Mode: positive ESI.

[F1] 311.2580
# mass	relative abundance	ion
279.2318	255	C18H31O2+
147.1167	190	C11H15+
135.1167	238	C10H15+
123.1171	251	C9H15+
121.1015	304	C9H13+
109.1016	506	C8H13+
107.0860	215	C8H11+
95.0861	999	C7H11+
93.0704	204	C7H9+
81.0705	917	C6H9+
Annotation: Composition C19H35O3+; not identified further. Confidence 1.00. RT 6.0 min.

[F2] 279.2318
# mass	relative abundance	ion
279.2319	270	C18H31O2+ (precursor)
173.1325	133
137.1328	132	C10H17+
135.1169	97	C10H15+
123.1171	199	C9H15+
109.1016	318	C8H13+
107.0860	122	C8H11+
95.0861	999	C7H11+
93.0704	110	C7H9+
81.0705	857	C6H9+
Annotation: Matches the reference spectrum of FA 18:3: C18H30O2, ion [M+H]+. Belongs to fatty acid. RT 6.1 min.

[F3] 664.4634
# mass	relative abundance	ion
647.4371	112	C34H63O11+
277.2163	394	C18H29O2+
233.1900	311
177.1125	152	C8H17O4+
165.0912	129	C10H13O2+
147.0806	135	C10H11O+
133.0861	682	C6H13O3+
121.0651	212	C8H9O+
89.0603	999	C4H9O2+
87.0447	231	C4H7O2+
Annotation: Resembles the [M+NH4]+ spectrum of Nonoxynol-9 (CCCCCCCCCc1ccc(OCCOCCOCCOCCOCCOCCOCCOCCOCCO)cc1, m/z 634.4525); the precursor differs by +CH2O. Formula C34H62O11, [M+NH4]+. The scaffold is a hypothesis. RT 6.1 min.

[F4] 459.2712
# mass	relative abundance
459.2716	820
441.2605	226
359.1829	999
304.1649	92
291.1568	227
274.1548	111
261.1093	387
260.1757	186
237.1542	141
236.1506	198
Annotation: Unknown. RT 6.1 min.

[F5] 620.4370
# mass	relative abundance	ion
603.4102	171	C32H59O10+
277.2162	438	C18H29O2+
233.1900	356	C16H25O+
177.1125	178	C8H17O4+
165.0911	173	C10H13O2+
147.0805	165	C10H11O+
133.0861	723	C6H13O3+
121.0650	281	C8H9O+
89.0603	999	C4H9O2+
87.0446	192	C4H7O2+
Annotation: Level 3: related to the [M+NH4]+ ion of Nonoxynol-9, CCCCCCCCCc1ccc(OCCOCCOCCOCCOCCOCCOCCOCCOCCO)cc1, with -CH2 (-14.0157 Da). Formula C32H58O10, [M+NH4]+. Reads as one CH2 fewer (demethylated form or lower homolog). The formula is firmer than the structure. RT 6.2 min.

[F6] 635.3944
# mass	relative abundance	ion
407.3311	188	C29H43O+
215.1797	149	C16H23+
201.1638	190	C15H21+
189.1641	160	C14H21+
187.1484	308	C14H19+
159.1170	130	C12H15+
147.0442	999	C9H7O2+
145.1014	133	C11H13+
119.0859	138	C9H11+
95.0861	139	C7H11+
Annotation: C39H55O7+; most likely C39H54O7 as [M+H]+. No structure assigned. Confidence 0.97. RT 6.2 min.

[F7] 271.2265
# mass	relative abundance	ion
271.2238	445
217.1946	529	C16H25+
121.0651	335	C8H9O+
113.0965	958	C7H13O+
109.1016	434	C8H13+
97.1015	496	C7H13+
95.0861	704	C7H11+
85.1018	999	C6H13+
83.0861	420	C6H11+
81.0706	472	C6H9+
Annotation: C16H31O3+; most likely C16H30O3 as [M+H]+. No structure assigned. Confidence 0.93. RT 6.3 min.
Ranked candidates for C16H30O3 [M+H]+: 0.27 10-keto palmitic acid, CCCCCCC(=O)CCCCCCCCC(=O)O; 0.73 other

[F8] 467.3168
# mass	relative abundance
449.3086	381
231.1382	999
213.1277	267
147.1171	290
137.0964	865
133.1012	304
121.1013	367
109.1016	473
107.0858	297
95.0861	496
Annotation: No confident match or formula. RT 6.3 min.

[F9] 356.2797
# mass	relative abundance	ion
227.1277	999	C12H19O4+
165.0911	569	C10H13O2+
135.1170	774	C10H15+
133.0861	196
121.0650	835	C8H9O+
107.0859	300	C8H11+
95.0497	174	C6H7O+
93.0704	429	C7H9+
89.0603	292
81.0705	246	C6H9+
Annotation: Composition C20H38NO4+; not identified further. Confidence 1.00. RT 6.3 min.

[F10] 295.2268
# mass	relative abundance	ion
277.2160	320	C18H29O2+
179.1431	999	C12H19O+
135.1169	374	C10H15+
121.1015	245	C9H13+
107.0859	236	C8H11+
99.0810	225	C6H11O+
95.0860	242	C7H11+
93.0704	411	C7H9+
81.0705	279	C6H9+
79.0549	198	C6H7+
Annotation: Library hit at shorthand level: FA 18:3;O | C18H30O3 | [M+H]+. RT 6.4 min.

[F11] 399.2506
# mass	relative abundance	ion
399.2503	113	C18H40O7P+ (precursor)
389.9837	44
361.7056	40
299.1624	409	C12H28O6P+ from *OP(=O)(OCCOCCCC)OCCOCCCC
199.0731	999	C6H16O5P+
143.0106	159	C2H8O5P+
125.0003	75	C2H6O4P+
101.0966	303	C6H13O+ from *CCOCCCC
98.9846	144	H4O4P+
83.0862	281	C6H11+
Annotation: [M+H]+ of Tri(butoxyethyl)phosphate (C18H39O7P); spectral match. C(C)CCOCCOP(=O)(OCCOCCCC)OCCOCCCC. Compound class: Organic acids and derivatives > Organic phosphoric acids and derivatives. RT 6.4 min.

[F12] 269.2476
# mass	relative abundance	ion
191.1796	254	C14H23+
149.1327	229
137.1326	425	C10H17+
135.1171	220	C10H15+
127.1117	219	C8H15O+
123.1172	788	C9H15+
121.1016	256	C9H13+
109.1016	999	C8H13+
95.0861	412	C7H11+
83.0862	310	C6H11+
Annotation: C17H33O2+; most likely C17H32O2 as [M+H]+. No structure assigned. Confidence 0.83. RT 6.6 min.

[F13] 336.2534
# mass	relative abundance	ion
151.1118	244	C10H15O+
135.1172	344	C10H15+
125.0961	269	C8H13O+
121.1012	326	C9H13+
109.1015	724	C8H13+
109.0649	288	C7H9O+
107.0859	253	C8H11+
93.0705	999	C7H9+
81.0704	240	C6H9+
79.0549	291	C6H7+
Annotation: Composition C20H34NO3+; not identified further. Confidence 0.99. RT 6.6 min.

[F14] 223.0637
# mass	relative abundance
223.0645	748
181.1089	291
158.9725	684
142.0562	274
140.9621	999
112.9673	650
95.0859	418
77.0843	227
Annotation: No annotation. RT 6.6 min.

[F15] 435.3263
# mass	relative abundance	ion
435.3270	698	C30H43O2+ (precursor)
201.1638	498	C15H21+
199.1480	337	C15H19+
159.1171	292	C12H15+
145.1014	319	C11H13+
119.0857	277	C9H11+
109.1015	456	C8H13+
107.0860	257	C8H11+
95.0860	999	C7H11+
81.0705	325	C6H9+
Annotation: Composition C30H43O2+; not identified further. Confidence 1.00. RT 6.9 min.

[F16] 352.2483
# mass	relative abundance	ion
169.1224	155	C10H17O2+
149.0962	264	C10H13O+
135.0810	54	C9H11O+
133.1014	999	C10H13+
123.1170	108	C9H15+
121.0651	100	C8H9O+
109.1016	149	C8H13+
109.0649	94	C7H9O+
107.0862	85	C8H11+
105.0702	105	C8H9+
Annotation: Composition C20H34NO4+; not identified further. Confidence 0.99. RT 6.9 min.

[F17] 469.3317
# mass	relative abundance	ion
469.3316	999	C30H45O4+ (precursor)
451.3207	104	C30H43O3+
423.3266	181	C29H43O2+
405.3159	65	C29H41O+
233.1536	59	C15H21O2+
217.1590	67	C15H21O+
189.1639	151	C14H21+
187.1484	51	C14H19+
175.1482	55	C13H19+
95.0861	124	C7H11+
Annotation: Composition C30H45O4+; not identified further. Confidence 1.00. RT 6.9 min.

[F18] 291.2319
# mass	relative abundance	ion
291.2315	562	C19H31O2+ (precursor)
149.1327	418	C11H17+
135.1169	768	C10H15+
133.1011	230	C10H13+
121.1014	699	C9H13+
107.0859	523	C8H11+
95.0860	363	C7H11+
93.0705	999	C7H9+
81.0706	387	C6H9+
79.0549	539	C6H7+
Annotation: Composition C19H31O2+; not identified further. Class: Fatty Acyls. Confidence 1.00. RT 7.0 min.

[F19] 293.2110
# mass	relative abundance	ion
293.2116	578	C18H29O3+ (precursor)
234.1617	391	C15H22O2+•
233.1537	999	C15H21O2+
219.1383	362	C14H19O2+
191.1064	132	C12H15O2+
123.1171	173	C9H15+
121.1015	126	C9H13+
109.1016	314	C8H13+
95.0861	698	C7H11+
81.0705	606	C6H9+
Annotation: Composition C18H29O3+; not identified further. Confidence 0.99. RT 7.1 min.

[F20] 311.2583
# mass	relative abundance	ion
311.2582	999	C19H35O3+ (precursor)
184.8893	180
135.1172	183	C10H15+
123.1172	158	C9H15+
121.1017	195	C9H13+
109.1016	114	C8H13+
97.1017	237	C7H13+
95.0860	355	C7H11+
83.0862	312	C6H11+
81.0705	409	C6H9+
Annotation: Composition C19H35O3+; not identified further. Class: Glycerolipids. Confidence 1.00. RT 7.2 min.

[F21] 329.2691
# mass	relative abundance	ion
311.2581	821	C19H35O3+
237.2213	712	C16H29O+
219.2110	889	C16H27+
149.1326	414	C11H17+
135.1170	799	C10H15+
121.1014	999	C9H13+
97.1017	461	C7H13+
95.0861	607	C7H11+
83.0861	491	C6H11+
81.0705	796	C6H9+
Annotation: C19H37O4+; most likely C19H36O4 as [M+H]+. No structure assigned. Class: Glycerolipids. Confidence 0.99. RT 7.2 min.

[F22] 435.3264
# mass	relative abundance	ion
435.3270	614	C30H43O2+ (precursor)
213.1646	219	C16H21+
201.1633	261	C15H21+
199.1482	999	C15H19+
197.1321	217	C15H17+
187.1483	481	C14H19+
159.1168	306	C12H15+
145.1010	221	C11H13+
109.1016	290	C8H13+
95.0861	625	C7H11+
Annotation: Composition C30H43O2+; not identified further. Confidence 1.00. RT 7.3 min.

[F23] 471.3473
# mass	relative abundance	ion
471.3472	999	C30H47O4+ (precursor)
453.3364	273	C30H45O3+
435.3259	120	C30H43O2+
217.1587	558	C15H21O+
149.0961	134	C10H13O+
123.1171	117	C9H15+
121.1014	121	C9H13+
109.1016	124	C8H13+
107.0859	93	C8H11+
95.0861	220	C7H11+
Annotation: C30H47O4+; most likely C30H46O4 as [M+H]+. No structure assigned. Confidence 0.90. RT 7.3 min.
Ranked candidates for C30H46O4 [M+H]+: 0.28 enoxolone, CC1(C(=O)O)CCC2(C)CCC3(C)C(=CC(=O)C4C5(C)CCC(O)C(C)(C)C5CCC43C)C2C1; 0.19 11-Keto-beta-boswellic acid, CC1CCC2(C)CCC3(C)C(=CC(=O)C4C5(C)CCC(O)C(C)(C(=O)O)C5CCC43C)C2C1C; 0.05 Obtusilin, CC1CCC2(C(=O)O)CCC3(C)C(=CC(=O)C4C5(C)CCC(O)C(C)(C)C5CCC43C)C2C1C; 0.48 other

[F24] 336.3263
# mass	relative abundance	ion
336.3261	273	C22H42NO+ (precursor)
319.2993	591	C22H39O+
301.2892	339	C22H37+
147.1170	236	C11H15+
133.1014	403	C10H13+
109.1015	535	C8H13+
97.1018	376	C7H13+
95.0861	999	C7H11+
83.0862	461	C6H11+
81.0705	792	C6H9+
Annotation: C22H42NO+; most likely C22H41NO as [M+H]+. No structure assigned. Confidence 0.95. RT 7.5 min.

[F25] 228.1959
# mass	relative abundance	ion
193.1588	249	C13H21O+
175.1483	618	C13H19+
147.1171	139	C11H15+
133.1014	215	C10H13+
119.0860	180	C9H11+
109.1016	598	C8H13+
97.1017	230	C7H13+
95.0861	999	C7H11+
83.0862	348	C6H11+
81.0706	436	C6H9+
Annotation: Composition C13H26NO2+; not identified further. Class: Fatty Acyls. Confidence 1.00. RT 7.6 min.

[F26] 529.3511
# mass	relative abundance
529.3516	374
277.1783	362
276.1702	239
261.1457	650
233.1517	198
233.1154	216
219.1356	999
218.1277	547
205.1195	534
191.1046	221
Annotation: Unknown. RT 7.8 min.

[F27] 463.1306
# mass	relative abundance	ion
355.0700	189	C19H10F3N2O2+
299.0618	999	C16H13NO3S+•
285.0098	167
281.0511	181
227.0222	134
225.0430	678
223.0638	638
167.0556	165
149.0450	113
91.0580	147	C4H11S+
Annotation: [M+H-2H2O]+ of C23H25F3N2O5S; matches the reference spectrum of CC1CN(c2ccc(OC(F)(F)F)cc2)CC(C)N1S(=O)(=O)c1cccc2c1CC(C(=O)O)C2. No standard was run, so an isomer is possible. RT 7.8 min.

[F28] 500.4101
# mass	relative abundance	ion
455.3520	295	C30H47O3+
437.3415	552	C30H45O2+
247.1692	858	C16H23O2+
207.1742	473	C14H23O+
203.1795	999	C15H23+
201.1639	584	C15H21+
189.1638	660	C14H21+
147.1168	378	C11H15+
133.1013	380	C10H13+
119.0859	388	C9H11+
Annotation: Composition C32H54NO3+; not identified further. Confidence 0.99. RT 7.9 min.

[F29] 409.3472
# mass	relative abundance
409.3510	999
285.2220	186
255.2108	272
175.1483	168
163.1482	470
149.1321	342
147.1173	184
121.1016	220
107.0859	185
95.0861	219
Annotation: Not annotated. RT 7.9 min.

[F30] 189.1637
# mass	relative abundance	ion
189.1641	999	C14H21+ (precursor)
172.0864	103
148.0867	216
147.1169	350	C11H15+
133.1015	283	C10H13+
120.9649	87
119.0860	297	C9H11+
107.0609	186
105.0705	188	C8H9+
95.0862	216	C7H11+
Annotation: Composition C14H21+; not identified further. Confidence 1.00. RT 7.9 min.

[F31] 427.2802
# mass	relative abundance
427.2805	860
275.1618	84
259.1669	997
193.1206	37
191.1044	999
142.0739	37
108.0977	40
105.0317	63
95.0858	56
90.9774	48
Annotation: No confident match or formula. RT 8.0 min.

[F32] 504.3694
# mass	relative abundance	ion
333.2434	84	C21H33O3+
315.2318	999	C21H31O2+
219.2107	92	C16H27+
191.1065	117	C12H15O2+
149.1325	226	C11H17+
147.1172	71	C11H15+
121.1018	66	C9H13+
107.0862	98	C8H11+
95.0861	68	C7H11+
83.0863	60	C6H11+
Annotation: Composition C30H50NO5+; not identified further. Confidence 0.96. RT 8.3 min.

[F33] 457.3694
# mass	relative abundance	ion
411.3627	999	C29H47O+
203.1796	523	C15H23+
191.1797	414	C14H23+
189.1641	265	C14H21+
163.1480	489	C12H19+
149.1327	246	C11H17+
121.1014	292	C9H13+
109.1015	299	C8H13+
107.0860	282	C8H11+
95.0860	483	C7H11+
Annotation: C30H49O3+; most likely C30H48O3 as [M+H]+. No structure assigned. Class: Prenol lipids. Confidence 0.97. RT 8.4 min.
Ranked candidates for C30H48O3 [M+H]+: 0.30 Oleanolic acid, CC1(C)CCC2(C(=O)O)CCC3(C)C(=CCC4C5(C)CCC(O)C(C)(C)C5CCC43C)C2C1; 0.15 Ursolic acid, CC1CCC2(C(=O)O)CCC3(C)C(=CCC4C5(C)CCC(O)C(C)(C)C5CCC43C)C2C1C; 0.08 CC(C)=C1CCC2(C(=O)O)CCC3(C)C(CCC4C5(C)CCC(O)C(C)(C)C5CCC43C)C12; 0.04 28-oxoallobetulin, CC1(C)CCC23CCC4(C)C(CCC5C6(C)CCC(O)C(C)(C)C6CCC54C)C2C1OC3=O; 0.03 Maprounic acid, CC1(C)CCC2(C(=O)O)CC=C3C(C)(CCC4C3(C)CCC3C(C)(C)C(O)CCC43C)C2C1; 0.40 other

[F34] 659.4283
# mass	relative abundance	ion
659.4296	219	C42H59O6+ (precursor)
341.2086	175
171.1174	91	C13H15+
157.1009	145	C12H13+
147.0804	162	C10H11O+
145.1011	94	C11H13+
135.0808	122	C9H11O+
133.1015	90	C10H13+
119.0859	143	C9H11+
109.1015	999	C8H13+
Annotation: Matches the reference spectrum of Fucoxanthin. Formula C42H58O6, ion [M+H]+, structure CC(=O)OC1CC(C)(C)C(=C=CC(C)=CC=CC(C)=CC=CC=C(C)C=CC=C(C)C(=O)CC23OC2(C)CC(O)CC3(C)C)C(C)(O)C1. RT 8.5 min.

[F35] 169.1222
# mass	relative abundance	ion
169.1223	167	C10H17O2+ (precursor)
151.1118	433	C10H15O+
123.1171	904	C9H15+
109.1015	774	C8H13+
109.0652	788	C7H9O+
107.0859	799	C8H11+
95.0861	229	C7H11+
95.0497	533	C6H7O+
93.0703	498	C7H9+
81.0705	999	C6H9+
Annotation: Composition C10H17O2+; not identified further. Confidence 1.00. RT 8.5 min.

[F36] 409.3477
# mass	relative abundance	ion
409.3472	543	C29H45O+ (precursor)
205.1586	273	C14H21O+
203.1796	999	C15H23+
189.1635	242	C14H21+
187.1486	249	C14H19+
175.1479	412	C13H19+
163.1484	309	C12H19+
149.1326	237	C11H17+
107.0856	243	C8H11+
95.0860	345	C7H11+
Annotation: Composition C29H45O+; not identified further. Confidence 0.99. RT 8.9 min.

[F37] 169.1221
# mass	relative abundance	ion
151.1117	467	C10H15O+
133.1017	221	C10H13+
123.1170	999	C9H15+
111.0807	179	C7H11O+
109.1015	565	C8H13+
109.0652	750	C7H9O+
107.0859	709	C8H11+
95.0496	579	C6H7O+
93.0703	410	C7H9+
81.0705	930	C6H9+
Annotation: Composition C10H17O2+; not identified further. Confidence 1.00. RT 8.9 min.

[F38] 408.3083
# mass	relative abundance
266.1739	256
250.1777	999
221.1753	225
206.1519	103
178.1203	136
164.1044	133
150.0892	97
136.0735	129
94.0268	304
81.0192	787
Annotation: Unassigned. RT 8.9 min.

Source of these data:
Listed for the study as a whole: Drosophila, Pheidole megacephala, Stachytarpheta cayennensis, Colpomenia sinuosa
Mass spectrometer: Q Exactive
Preparation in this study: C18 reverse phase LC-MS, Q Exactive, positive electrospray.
Sample metadata: latitude and longitude as deposited: 21.64 N, 158.06 W; extract: methanol-water (7:3); method: C18 reverse phase, positive mode, Q Exactive
Dataset: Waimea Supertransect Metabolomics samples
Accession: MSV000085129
